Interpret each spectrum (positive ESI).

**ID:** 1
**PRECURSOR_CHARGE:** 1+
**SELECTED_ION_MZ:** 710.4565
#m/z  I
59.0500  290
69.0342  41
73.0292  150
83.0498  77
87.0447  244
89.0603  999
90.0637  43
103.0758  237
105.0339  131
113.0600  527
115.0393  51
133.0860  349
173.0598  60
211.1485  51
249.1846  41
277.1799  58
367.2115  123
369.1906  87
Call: C31H68NO16+; most likely C31H64O16 as [M+NH4]+. No structure assigned. Class: Organooxygen compounds. Retention 5.6 min.
Chance of each structure for C31H64O16 [M+NH4]+: COCCOCCOCCOCCOCCOCCOCCOCCOCCOCCOCCOCCOCCOCCOCCO: 0.53; something else: 0.47

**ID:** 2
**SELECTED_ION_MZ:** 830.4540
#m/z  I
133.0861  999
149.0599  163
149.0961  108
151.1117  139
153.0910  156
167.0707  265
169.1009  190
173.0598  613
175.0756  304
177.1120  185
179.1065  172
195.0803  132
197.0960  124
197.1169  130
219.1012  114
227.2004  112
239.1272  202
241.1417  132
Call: No confident match or formula. Retention 18.9 min.

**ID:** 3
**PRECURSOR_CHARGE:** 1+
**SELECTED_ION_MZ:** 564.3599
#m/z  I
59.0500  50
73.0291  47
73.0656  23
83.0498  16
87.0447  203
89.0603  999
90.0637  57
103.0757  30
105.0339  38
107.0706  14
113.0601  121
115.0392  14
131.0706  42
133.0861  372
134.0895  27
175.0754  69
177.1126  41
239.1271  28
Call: Formula C24H50O13, ion [M+NH4]+. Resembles dodecaethylene glycol (O(CCOCCO)CCOCCOCCOCCOCCOCCOCCOCCOCCOCCO) but not peak for peak; possibly an isomer. Compound class: Organic oxygen compounds > Organooxygen compounds. Retention 4.8 min.

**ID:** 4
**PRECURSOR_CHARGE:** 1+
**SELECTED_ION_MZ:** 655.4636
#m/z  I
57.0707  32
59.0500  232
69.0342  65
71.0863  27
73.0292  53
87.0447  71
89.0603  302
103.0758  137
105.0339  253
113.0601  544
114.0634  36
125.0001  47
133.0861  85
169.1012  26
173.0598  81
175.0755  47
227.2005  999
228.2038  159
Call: Ion formula C33H67O12+; adduct and structure open. This ion alone may not settle the call. Retention 22.2 min.

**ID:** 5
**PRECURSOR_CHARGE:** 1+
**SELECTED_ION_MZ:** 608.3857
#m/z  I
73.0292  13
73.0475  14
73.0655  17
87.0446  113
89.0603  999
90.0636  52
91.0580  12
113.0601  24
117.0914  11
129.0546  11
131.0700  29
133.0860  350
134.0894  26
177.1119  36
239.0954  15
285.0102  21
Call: Formula C26H54O14, ion [M+NH4]+. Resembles HO-PEG13-OH (OCCOCCOCCOCCOCCOCCOCCOCCOCCOCCOCCOCCOCCO) but not peak for peak; possibly an isomer. Retention 4.5 min.

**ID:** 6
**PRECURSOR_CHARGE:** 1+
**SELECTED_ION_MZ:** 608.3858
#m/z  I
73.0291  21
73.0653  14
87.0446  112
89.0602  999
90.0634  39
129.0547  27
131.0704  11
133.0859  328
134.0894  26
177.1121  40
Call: [M+NH4]+ of C26H54O14. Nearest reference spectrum HO-PEG13-OH, C(COCCOCCOCCO)OCCOCCOCCOCCOCCOCCOCCOCCOCCO; the fit is partial, so an isomer is as likely. Retention 4.7 min.

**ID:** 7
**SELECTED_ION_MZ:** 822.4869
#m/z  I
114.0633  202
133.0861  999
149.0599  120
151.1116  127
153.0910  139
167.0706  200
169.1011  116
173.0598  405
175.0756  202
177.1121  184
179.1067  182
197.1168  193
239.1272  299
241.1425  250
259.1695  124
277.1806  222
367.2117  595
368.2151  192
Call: Unassigned. Retention 15.9 min.

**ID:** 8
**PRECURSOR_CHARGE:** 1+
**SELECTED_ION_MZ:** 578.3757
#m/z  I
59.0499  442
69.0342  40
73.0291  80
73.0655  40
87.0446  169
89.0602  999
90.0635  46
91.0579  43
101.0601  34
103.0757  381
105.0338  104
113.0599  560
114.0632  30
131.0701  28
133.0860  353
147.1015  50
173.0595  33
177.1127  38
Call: C25H56NO13+; most likely C25H52O13 as [M+NH4]+. No structure assigned. Class: Organooxygen compounds. Retention 5.3 min.
Chance of each structure for C25H52O13 [M+NH4]+: COCCOCCOCCOCCOCCOCCOCCOCCOCCOCCOCCOCCO: 0.23; something else: 0.77

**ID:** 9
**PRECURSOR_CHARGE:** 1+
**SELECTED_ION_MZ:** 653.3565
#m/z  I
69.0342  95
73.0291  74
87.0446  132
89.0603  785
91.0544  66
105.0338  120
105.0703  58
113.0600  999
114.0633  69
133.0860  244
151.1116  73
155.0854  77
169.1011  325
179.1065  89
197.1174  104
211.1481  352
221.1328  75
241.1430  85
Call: Ion formula C34H53O12+; adduct and structure open. Retention 14.0 min.

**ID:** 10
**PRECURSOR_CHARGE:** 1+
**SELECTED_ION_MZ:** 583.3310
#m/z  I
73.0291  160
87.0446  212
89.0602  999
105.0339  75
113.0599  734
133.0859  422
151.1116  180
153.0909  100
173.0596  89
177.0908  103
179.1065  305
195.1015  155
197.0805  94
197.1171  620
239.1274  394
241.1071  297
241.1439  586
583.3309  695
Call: C25H52NaO13+; most likely C25H52O13 as [M+Na]+. No structure assigned. Class: Organooxygen compounds. This ion alone may not settle the call. Retention 4.6 min.

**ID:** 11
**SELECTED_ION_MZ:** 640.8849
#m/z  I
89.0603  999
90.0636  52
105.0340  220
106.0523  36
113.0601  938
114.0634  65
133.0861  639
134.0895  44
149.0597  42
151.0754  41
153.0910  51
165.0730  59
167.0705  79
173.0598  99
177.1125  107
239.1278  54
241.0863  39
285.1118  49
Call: Unknown. Retention 11.8 min.

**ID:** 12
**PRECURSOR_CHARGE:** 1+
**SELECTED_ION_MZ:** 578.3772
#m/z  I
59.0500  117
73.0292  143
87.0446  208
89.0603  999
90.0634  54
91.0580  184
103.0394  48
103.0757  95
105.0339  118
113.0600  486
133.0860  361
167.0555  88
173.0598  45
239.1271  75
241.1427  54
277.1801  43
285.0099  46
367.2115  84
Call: C25H56NO13+; most likely C25H52O13 as [M+NH4]+. No structure assigned. Class: Organooxygen compounds. Retention 7.9 min.
Chance of each structure for C25H52O13 [M+NH4]+: COCCOCCOCCOCCOCCOCCOCCOCCOCCOCCOCCOCCO: 0.23; something else: 0.77

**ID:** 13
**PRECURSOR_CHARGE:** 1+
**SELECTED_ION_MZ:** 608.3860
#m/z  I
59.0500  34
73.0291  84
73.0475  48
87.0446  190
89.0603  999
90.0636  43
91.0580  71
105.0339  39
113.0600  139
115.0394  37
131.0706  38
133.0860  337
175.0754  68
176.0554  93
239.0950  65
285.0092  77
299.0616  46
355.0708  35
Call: Best structure, with high confidence: HO-PEG13-OH, OCCOCCOCCOCCOCCOCCOCCOCCOCCOCCOCCOCCOCCO (C26H54O14, [M+NH4]+). Class: Organooxygen compounds. Retention 4.9 min.
Chance of each structure for C26H54O14 [M+NH4]+: HO-PEG13-OH, OCCOCCOCCOCCOCCOCCOCCOCCOCCOCCOCCOCCOCCO: 0.92; something else: 0.08

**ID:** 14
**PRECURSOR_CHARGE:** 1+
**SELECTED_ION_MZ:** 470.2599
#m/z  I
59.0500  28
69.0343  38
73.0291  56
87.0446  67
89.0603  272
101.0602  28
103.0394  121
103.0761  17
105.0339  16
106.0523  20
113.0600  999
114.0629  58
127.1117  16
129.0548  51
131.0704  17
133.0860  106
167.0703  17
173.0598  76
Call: C20H40NO11+; most likely C20H36O11 as [M+NH4]+. No structure assigned. Class: Carboxylic acids and derivatives. Retention 6.7 min.
Chance of each structure for C20H36O11 [M+NH4]+: C=C(C)C(=O)OCCOCCOCCOCCOCCOCCOCCOCC(=O)O: 0.23; C=C(C)C(=O)OCCOC(=O)COCCOCCOCCOCCOCCOCCO (in silico): 0.05; something else: 0.72

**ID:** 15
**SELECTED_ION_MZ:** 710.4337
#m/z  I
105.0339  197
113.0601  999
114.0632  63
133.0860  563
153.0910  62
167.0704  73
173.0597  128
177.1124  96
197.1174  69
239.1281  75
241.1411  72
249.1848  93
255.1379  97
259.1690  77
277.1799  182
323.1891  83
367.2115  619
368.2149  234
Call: Not annotated. Retention 11.1 min.

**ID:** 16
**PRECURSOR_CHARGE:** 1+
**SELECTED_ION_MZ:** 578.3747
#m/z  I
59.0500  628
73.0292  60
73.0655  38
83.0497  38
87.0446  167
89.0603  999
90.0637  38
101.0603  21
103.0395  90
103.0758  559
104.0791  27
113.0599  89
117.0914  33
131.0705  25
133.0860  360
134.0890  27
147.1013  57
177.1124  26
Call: C25H56NO13+; most likely C25H52O13 as [M+NH4]+. No structure assigned. Class: Organooxygen compounds. Retention 4.6 min.
Chance of each structure for C25H52O13 [M+NH4]+: COCCOCCOCCOCCOCCOCCOCCOCCOCCOCCOCCOCCO: 0.37; something else: 0.63

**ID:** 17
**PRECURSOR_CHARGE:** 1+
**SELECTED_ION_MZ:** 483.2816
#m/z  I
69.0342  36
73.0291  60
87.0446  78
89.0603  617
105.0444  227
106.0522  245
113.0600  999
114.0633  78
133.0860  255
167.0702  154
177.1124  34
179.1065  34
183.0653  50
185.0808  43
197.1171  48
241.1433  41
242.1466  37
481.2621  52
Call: C22H43O11+; most likely C22H42O11 as [M+H]+. No structure assigned. Retention 8.1 min.
Chance of each structure for C22H42O11 [M+H]+: C=C(C)C(=O)OCCOCCOCCOCCOCCOCCOCCOCCOCCO: 0.31; C#COCCOCCOCCOCCOCCOCCOCCOCCOCCOCCO: 0.03; something else: 0.66

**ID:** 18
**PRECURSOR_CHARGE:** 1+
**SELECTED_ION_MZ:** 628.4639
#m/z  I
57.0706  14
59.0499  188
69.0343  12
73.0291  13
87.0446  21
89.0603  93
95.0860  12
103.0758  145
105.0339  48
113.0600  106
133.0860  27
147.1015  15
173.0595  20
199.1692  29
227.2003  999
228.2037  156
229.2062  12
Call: C31H66NO11+; most likely C31H62O11 as [M+NH4]+. No structure assigned. Retention 22.0 min.
Chance of each structure for C31H62O11 [M+NH4]+: CCCCCCCCCCCC(=O)OCCOCCOCCOCCOCCOCCOCCOCCOCCOC: 0.59; something else: 0.41

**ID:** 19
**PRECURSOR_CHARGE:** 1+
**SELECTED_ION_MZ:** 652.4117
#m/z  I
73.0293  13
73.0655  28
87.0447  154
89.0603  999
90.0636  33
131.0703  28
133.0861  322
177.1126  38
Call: Level 3: C28H58O15 | [M+NH4]+ | HO-PEG14-OH or isomer | OCCOCCOCCOCCOCCOCCOCCOCCOCCOCCOCCOCCOCCOCCO. Retention 4.9 min.

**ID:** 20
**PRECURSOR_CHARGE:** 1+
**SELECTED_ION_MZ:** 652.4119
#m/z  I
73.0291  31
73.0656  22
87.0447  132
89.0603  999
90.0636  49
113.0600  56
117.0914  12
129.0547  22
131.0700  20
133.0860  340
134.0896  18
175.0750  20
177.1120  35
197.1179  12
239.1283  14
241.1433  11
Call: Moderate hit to HO-PEG14-OH, OCCOCCOCCOCCOCCOCCOCCOCCOCCOCCOCCOCCOCCOCCO; C28H58O15 as [M+NH4]+. The formula is firmer than the structure. Retention 4.7 min.

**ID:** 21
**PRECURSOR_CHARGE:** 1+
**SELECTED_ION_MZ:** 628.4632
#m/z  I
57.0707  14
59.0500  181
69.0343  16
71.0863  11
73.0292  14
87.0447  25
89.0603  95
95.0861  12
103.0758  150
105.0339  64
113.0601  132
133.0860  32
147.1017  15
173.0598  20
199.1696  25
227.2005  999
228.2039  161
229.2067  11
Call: C31H66NO11+; most likely C31H62O11 as [M+NH4]+. No structure assigned. Retention 21.6 min.
Chance of each structure for C31H62O11 [M+NH4]+: CCCCCCCCCCCC(=O)OCCOCCOCCOCCOCCOCCOCCOCCOCCOC: 0.58; something else: 0.42

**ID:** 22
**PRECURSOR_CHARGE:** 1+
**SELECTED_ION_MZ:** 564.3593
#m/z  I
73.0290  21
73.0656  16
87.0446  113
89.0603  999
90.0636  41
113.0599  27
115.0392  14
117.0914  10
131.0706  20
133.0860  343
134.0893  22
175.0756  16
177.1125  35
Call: [M+NH4]+ of C24H50O13. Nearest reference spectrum dodecaethylene glycol, OCCOCCOCCOCCOCCOCCOCCOCCOCCOCCOCCOCCO; the fit is partial, so an isomer is as likely. Class: Organic oxygen compounds / Organooxygen compounds. Retention 4.6 min.

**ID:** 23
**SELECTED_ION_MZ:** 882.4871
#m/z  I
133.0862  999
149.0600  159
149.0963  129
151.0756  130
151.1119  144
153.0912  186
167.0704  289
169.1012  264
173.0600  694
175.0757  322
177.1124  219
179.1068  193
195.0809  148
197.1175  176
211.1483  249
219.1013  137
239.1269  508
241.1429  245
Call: No annotation. Retention 19.5 min.

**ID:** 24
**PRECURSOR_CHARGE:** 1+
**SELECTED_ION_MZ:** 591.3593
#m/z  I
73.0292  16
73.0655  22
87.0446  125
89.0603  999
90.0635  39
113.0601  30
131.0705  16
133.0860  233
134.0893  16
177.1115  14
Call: C26H54O14, [M+H]+: HO-PEG13-OH or an isomer (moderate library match). C(COCCOCCOCCO)OCCOCCOCCOCCOCCOCCOCCOCCOCCO. Retention 4.7 min.

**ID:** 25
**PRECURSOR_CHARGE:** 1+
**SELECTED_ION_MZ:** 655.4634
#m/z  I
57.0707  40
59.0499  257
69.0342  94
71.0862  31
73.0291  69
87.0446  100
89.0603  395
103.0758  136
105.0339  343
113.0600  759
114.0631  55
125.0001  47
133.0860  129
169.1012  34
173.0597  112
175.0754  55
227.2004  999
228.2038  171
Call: Ion formula C33H67O12+; adduct and structure open. This ion alone may not settle the call. Retention 21.8 min.

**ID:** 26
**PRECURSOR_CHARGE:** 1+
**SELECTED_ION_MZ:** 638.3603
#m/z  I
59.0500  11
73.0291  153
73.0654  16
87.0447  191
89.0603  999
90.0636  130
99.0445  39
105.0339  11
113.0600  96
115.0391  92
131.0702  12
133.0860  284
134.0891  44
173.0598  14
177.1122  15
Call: C26H56NO16+; most likely C26H52O16 as [M+NH4]+. No structure assigned. Class: Organooxygen compounds. Retention 4.9 min.
Chance of each structure for C26H52O16 [M+NH4]+: OCCOCCOCCOCCOCCOCCOCCOCCOCCOCCOC1OC(CO)C(O)C(O)C1O (in silico): 0.18; OCCOCCOCCOCCOCCOCCOCCOCCOCCOCCOCC1OC(O)C(O)C(O)C1O: 0.04; something else: 0.78

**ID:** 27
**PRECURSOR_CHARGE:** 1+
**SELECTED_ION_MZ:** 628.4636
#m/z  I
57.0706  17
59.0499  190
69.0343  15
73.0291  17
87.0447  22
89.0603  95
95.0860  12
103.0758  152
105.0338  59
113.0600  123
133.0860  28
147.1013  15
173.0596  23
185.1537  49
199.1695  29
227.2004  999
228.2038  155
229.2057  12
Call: C31H66NO11+; most likely C31H62O11 as [M+NH4]+. No structure assigned. Retention 21.8 min.
Chance of each structure for C31H62O11 [M+NH4]+: CCCCCCCCCCCC(=O)OCCOCCOCCOCCOCCOCCOCCOCCOCCOC: 0.58; something else: 0.42

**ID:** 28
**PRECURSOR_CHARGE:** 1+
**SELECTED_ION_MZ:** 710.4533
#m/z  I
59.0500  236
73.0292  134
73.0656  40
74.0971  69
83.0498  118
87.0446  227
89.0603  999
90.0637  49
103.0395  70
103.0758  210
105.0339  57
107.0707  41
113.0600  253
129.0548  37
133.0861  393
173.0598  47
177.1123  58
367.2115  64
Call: C31H68NO16+; most likely C31H64O16 as [M+NH4]+. No structure assigned. Class: Organooxygen compounds. Retention 4.9 min.
Chance of each structure for C31H64O16 [M+NH4]+: COCCOCCOCCOCCOCCOCCOCCOCCOCCOCCOCCOCCOCCOCCOCCO: 0.53; something else: 0.47

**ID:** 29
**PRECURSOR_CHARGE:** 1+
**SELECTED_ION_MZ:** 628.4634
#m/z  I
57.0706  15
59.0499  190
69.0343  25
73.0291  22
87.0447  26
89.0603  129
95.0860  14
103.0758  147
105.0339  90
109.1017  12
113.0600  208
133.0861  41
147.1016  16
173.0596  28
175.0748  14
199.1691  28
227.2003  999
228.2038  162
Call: C31H66NO11+; most likely C31H62O11 as [M+NH4]+. No structure assigned. Retention 21.0 min.
Chance of each structure for C31H62O11 [M+NH4]+: CCCCCCCCCCCC(=O)OCCOCCOCCOCCOCCOCCOCCOCCOCCOC: 0.58; something else: 0.42

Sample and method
Sample origin: Theonella swinhoei
Mass spectrometer: Q Exactive
Strain: yellow chemotype
Project: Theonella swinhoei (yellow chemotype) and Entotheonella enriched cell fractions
